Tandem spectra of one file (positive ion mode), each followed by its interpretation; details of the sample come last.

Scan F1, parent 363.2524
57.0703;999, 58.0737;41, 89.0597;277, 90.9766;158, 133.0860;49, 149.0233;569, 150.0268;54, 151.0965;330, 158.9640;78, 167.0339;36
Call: C22H35O4+; most likely C22H34O4 as [M+H]+. No structure assigned. Class: Benzene and substituted derivatives. Estimated probability 0.95. RT 7.1 min.
Peaks: 57.0703 C4H9+; 149.0233 C8H5O3+; 151.0965 C6H15O4+
Structure candidates for C22H34O4 [M+H]+, most likely first: Diisoheptyl phthalate, CC(C)CCCCOC(=O)c1ccccc1C(=O)OCCCCC(C)C (25%); Diheptyl phthalate, CCCCCCCOC(=O)c1ccccc1C(=O)OCCCCCCC (10%); bis(2-ethylpentyl) benzene-1,2-dicarboxylate, CCCC(CC)COC(=O)c1ccccc1C(=O)OCC(CC)CCC (3%); bis(2,4-dimethylpentan-3-yl) benzene-1,2-dicarboxylate, CC(C)C(OC(=O)c1ccccc1C(=O)OC(C(C)C)C(C)C)C(C)C (3%); bis(3-ethylpentan-3-yl) benzene-1,2-dicarboxylate, CCC(CC)(CC)OC(=O)c1ccccc1C(=O)OC(CC)(CC)CC (3%); none of these (56%)

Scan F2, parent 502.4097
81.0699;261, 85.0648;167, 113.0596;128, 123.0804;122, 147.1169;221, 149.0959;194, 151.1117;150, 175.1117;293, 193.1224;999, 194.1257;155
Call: C28H56NO6+; most likely C28H52O6 as [M+NH4]+. No structure assigned. Estimated probability 0.96. RT 7.3 min.
Peaks: 81.0699 C6H9+; 85.0648 C5H9O+; 113.0596 C6H9O2+; 123.0804 C8H11O+; 147.1169 C11H15+; 149.0959 C10H13O+; 151.1117 C10H15O+; 175.1117 C12H15O+; 193.1224 C12H17O2+

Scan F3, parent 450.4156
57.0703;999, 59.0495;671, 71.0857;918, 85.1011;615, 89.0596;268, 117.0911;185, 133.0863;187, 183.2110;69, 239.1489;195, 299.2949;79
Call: C25H56NO5+; most likely C25H52O5 as [M+NH4]+. No structure assigned. Estimated probability 0.91. RT 7.4 min.
Peaks: 57.0703 C4H9+; 59.0495 C3H7O+; 71.0857 C5H11+; 85.1011 C6H13+; 117.0911 C6H13O2+; 183.2110 C13H27+
Structure candidates for C25H52O5 [M+NH4]+, most likely first: CCCCCCCCCCCCCOCC(C)OCC(C)OCC(C)OCC(C)O (in silico) (19%); none of these (81%)

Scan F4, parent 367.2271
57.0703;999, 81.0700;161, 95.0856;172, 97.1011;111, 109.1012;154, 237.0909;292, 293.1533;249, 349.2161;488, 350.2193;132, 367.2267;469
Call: The ion is best explained as C24H31O3+. RT 7.0 min.
Peaks: 57.0703 C4H9+; 81.0700 C6H9+; 95.0856 C7H11+; 97.1011 C7H13+; 109.1012 C8H13+; 237.0909 C16H13O2+; 293.1533 C20H21O2+; 349.2161 C24H29O2+; 367.2267 C24H31O3+ (precursor)

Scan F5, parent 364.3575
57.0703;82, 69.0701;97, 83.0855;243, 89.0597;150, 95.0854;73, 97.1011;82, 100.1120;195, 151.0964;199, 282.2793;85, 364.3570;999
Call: Ion formula C24H46NO+; adduct and structure open. Estimated probability 0.98. RT 7.5 min.
Peaks: 57.0703 C4H9+; 69.0701 C5H9+; 83.0855 C6H11+; 95.0854 C7H11+; 97.1011 C7H13+; 100.1120 C6H14N+; 282.2793 C18H36NO+; 364.3570 C24H46NO+ (precursor)

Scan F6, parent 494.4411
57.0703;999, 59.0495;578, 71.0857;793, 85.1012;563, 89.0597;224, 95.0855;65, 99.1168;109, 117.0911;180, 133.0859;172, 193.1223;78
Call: C27H60NO6+; most likely C27H56O6 as [M+NH4]+. No structure assigned. Class: Organooxygen compounds. Estimated probability 0.96. RT 7.4 min.
Peaks: 57.0703 C4H9+; 59.0495 C3H7O+; 71.0857 C5H11+; 85.1012 C6H13+; 95.0855 C7H11+; 99.1168 C7H15+; 117.0911 C6H13O2+; 193.1223 C12H17O2+
Structure candidates for C27H56O6 [M+NH4]+, most likely first: CCCCCCCCCCCCOCC(C)OCC(C)OCC(C)OCC(C)OCC(C)O (in silico) (19%); CCCCCCCCCCCCOC(C)COC(C)COC(C)COC(C)COC(C)CO (12%); none of these (69%)

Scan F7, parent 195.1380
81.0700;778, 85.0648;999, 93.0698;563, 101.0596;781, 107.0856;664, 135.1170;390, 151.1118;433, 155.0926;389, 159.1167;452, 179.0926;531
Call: Ion formula C12H19O2+; adduct and structure open. Estimated probability 1.00. RT 7.5 min.
Peaks: 81.0700 C6H9+; 85.0648 C5H9O+; 93.0698 C7H9+; 101.0596 C5H9O2+; 107.0856 C8H11+; 135.1170 C10H15+; 151.1118 C10H15O+; 159.1167 C12H15+

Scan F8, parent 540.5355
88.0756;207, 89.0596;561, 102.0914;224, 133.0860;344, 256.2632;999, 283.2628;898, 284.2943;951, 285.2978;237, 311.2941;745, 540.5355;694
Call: Ion formula C34H70NO3+; adduct and structure open. Estimated probability 0.99. RT 7.2 min.
Peaks: 88.0756 C4H10NO+; 102.0914 C5H12NO+; 256.2632 C16H34NO+; 283.2628 C18H35O2+; 284.2943 C18H38NO+; 311.2941 C20H39O2+; 540.5355 C34H70NO3+ (precursor)

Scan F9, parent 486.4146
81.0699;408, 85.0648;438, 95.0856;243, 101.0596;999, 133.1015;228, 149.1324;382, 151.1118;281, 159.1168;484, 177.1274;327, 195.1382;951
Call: Ion formula C28H56NO5+; adduct and structure open. Estimated probability 0.93. RT 7.4 min.
Peaks: 81.0699 C6H9+; 85.0648 C5H9O+; 95.0856 C7H11+; 101.0596 C5H9O2+; 133.1015 C10H13+; 149.1324 C11H17+; 151.1118 C10H15O+; 159.1168 C12H15+; 177.1274 C12H17O+; 195.1382 C12H19O2+

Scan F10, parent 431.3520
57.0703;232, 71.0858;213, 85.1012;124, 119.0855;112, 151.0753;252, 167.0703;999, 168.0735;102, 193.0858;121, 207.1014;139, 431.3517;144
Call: Ion formula C28H47O3+; adduct and structure open. Estimated probability 0.99. RT 8.0 min.
Peaks: 57.0703 C4H9+; 71.0858 C5H11+; 85.1012 C6H13+; 119.0855 C9H11+; 151.0753 C9H11O2+; 167.0703 C9H11O3+; 193.0858 C11H13O3+; 207.1014 C12H15O3+; 431.3517 C28H47O3+ (precursor)

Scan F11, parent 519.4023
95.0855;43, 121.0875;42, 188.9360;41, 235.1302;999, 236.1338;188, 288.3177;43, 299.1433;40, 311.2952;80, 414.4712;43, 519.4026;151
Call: No annotation. RT 7.5 min.

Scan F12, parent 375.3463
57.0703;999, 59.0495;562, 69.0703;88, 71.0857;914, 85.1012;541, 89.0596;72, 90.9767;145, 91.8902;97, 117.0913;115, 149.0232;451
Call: C22H47O4+; most likely C22H46O4 as [M+H]+. No structure assigned. Estimated probability 0.96. RT 7.3 min.
Peaks: 57.0703 C4H9+; 59.0495 C3H7O+; 69.0703 C5H9+; 71.0857 C5H11+; 85.1012 C6H13+; 117.0913 C6H13O2+
Structure candidates for C22H46O4 [M+H]+, most likely first: 2-[2-[2-(11-methyldodecoxy)propoxy]propoxy]propan-1-ol, CC(C)CCCCCCCCCCOC(C)COC(C)COC(C)CO (9%); CCCCCCCCCCCCCOCC(C)OCC(C)OCC(C)O (in silico) (7%); none of these (84%)

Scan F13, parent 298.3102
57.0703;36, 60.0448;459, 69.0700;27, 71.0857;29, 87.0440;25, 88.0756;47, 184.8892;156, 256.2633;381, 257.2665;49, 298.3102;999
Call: Ion formula C19H40NO+; adduct and structure open. Estimated probability 0.99. RT 7.0 min.
Peaks: 57.0703 C4H9+; 60.0448 C2H6NO+; 69.0700 C5H9+; 71.0857 C5H11+; 88.0756 C4H10NO+; 256.2633 C16H34NO+; 298.3102 C19H40NO+ (precursor)
Structure candidates for C19H39NO [M+H]+, most likely first: N-heptadecan-2-ylacetamide, CCCCCCCCCCCCCCCC(C)NC(C)=O (22%); N-heptadecylacetamide, CCCCCCCCCCCCCCCCCNC(C)=O (6%); none of these (72%)

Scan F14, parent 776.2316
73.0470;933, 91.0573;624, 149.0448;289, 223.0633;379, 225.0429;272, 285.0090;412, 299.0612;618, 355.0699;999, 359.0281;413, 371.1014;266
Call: No confident match or formula. RT 7.8 min.

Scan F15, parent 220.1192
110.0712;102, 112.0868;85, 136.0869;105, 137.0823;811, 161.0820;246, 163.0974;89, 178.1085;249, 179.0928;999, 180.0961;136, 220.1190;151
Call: Tentative composition C10H14N5O+. Estimated probability 0.64. RT 8.0 min.
Peaks: 110.0712 C5H8N3+; 112.0868 C5H10N3+; 136.0869 C7H10N3+; 137.0823 C6H9N4+; 161.0820 C8H9N4+; 163.0974 C8H11N4+; 178.1085 C8H12N5+; 179.0928 C8H11N4O+; 220.1190 C10H14N5O+ (precursor)

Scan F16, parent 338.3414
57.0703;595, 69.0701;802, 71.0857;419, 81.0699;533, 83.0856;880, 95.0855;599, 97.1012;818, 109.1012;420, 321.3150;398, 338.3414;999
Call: Ion formula C22H44NO+; adduct and structure open. Class: Fatty Acyls. Estimated probability 1.00. RT 7.0 min.
Peaks: 57.0703 C4H9+; 69.0701 C5H9+; 71.0857 C5H11+; 81.0699 C6H9+; 83.0856 C6H11+; 95.0855 C7H11+; 97.1012 C7H13+; 109.1012 C8H13+; 321.3150 C22H41O+; 338.3414 C22H44NO+ (precursor)

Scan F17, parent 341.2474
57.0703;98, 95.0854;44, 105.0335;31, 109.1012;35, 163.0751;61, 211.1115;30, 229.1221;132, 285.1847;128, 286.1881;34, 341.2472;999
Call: Ion formula C23H33O2+; adduct and structure open. Estimated probability 0.99. RT 6.9 min.
Peaks: 57.0703 C4H9+; 95.0854 C7H11+; 105.0335 C7H5O+; 109.1012 C8H13+; 163.0751 C10H11O2+; 211.1115 C15H15O+; 229.1221 C15H17O2+; 285.1847 C19H25O2+; 341.2472 C23H33O2+ (precursor)

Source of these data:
Instrument: Q Exactive
Run type: blank
Title: Mice GI lumen contents
Tags: Metabolomics, Mice, Mice GI contents
Accession: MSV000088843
